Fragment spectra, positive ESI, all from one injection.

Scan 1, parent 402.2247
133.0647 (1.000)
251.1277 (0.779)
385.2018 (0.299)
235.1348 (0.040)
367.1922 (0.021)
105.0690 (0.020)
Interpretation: Unassigned. tR 56 s.

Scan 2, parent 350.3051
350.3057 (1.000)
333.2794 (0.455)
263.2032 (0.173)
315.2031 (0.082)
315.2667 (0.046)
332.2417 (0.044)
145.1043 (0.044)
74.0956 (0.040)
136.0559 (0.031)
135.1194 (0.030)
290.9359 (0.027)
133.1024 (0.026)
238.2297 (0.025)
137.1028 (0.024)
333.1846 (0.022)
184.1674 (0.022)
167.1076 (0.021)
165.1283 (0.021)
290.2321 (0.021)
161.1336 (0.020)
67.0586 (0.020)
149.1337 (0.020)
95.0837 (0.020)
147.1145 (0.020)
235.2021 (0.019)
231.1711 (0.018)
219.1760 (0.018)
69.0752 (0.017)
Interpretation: The ion is C22H40NO2+. tR 56 s.
Annotated peaks: 74.0956 = C4H12N+; 165.1283 = C11H17O+; 167.1076 = C10H15O2+; 333.2794 = C22H37O2+ loss of NH3; 350.3057 = precursor

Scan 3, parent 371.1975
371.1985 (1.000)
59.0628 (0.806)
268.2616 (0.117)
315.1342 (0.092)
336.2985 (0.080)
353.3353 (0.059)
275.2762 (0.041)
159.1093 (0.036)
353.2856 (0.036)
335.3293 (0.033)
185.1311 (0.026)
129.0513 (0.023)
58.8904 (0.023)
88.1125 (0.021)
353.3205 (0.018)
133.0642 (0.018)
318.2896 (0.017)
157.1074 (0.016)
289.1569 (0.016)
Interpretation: Unassigned. tR 64 s.

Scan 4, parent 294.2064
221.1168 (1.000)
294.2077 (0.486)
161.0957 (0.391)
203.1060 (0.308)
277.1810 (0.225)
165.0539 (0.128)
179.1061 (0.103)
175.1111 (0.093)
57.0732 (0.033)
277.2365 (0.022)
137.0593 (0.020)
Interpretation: The ion is C17H28NO3+. Class: Benzene and substituted derivatives. tR 56 s.
Annotated peaks: 161.0957 = C11H13O+; 165.0539 = C9H9O3+; 175.1111 = C12H15O+; 179.1061 = C11H15O2+; 221.1168 = C13H17O3+ loss of C4H11N; 277.1810 = C17H25O3+ loss of NH3; 294.2077 = precursor

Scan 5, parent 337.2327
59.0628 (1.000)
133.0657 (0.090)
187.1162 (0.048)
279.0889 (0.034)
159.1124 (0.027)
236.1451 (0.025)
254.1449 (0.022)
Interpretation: Not annotated. tR 68 s.

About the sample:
Organism or sample type: Homo sapiens
Strain: HuH-7_Lok
Genotype: GCKR knockdown (shRNA)
Dose: 200 µM oleate for 24 h
Treatment: BSA-oleate
Medium: delipidated serum DMEM
Material: HuH-7_Lok liver cell line cells
Dataset: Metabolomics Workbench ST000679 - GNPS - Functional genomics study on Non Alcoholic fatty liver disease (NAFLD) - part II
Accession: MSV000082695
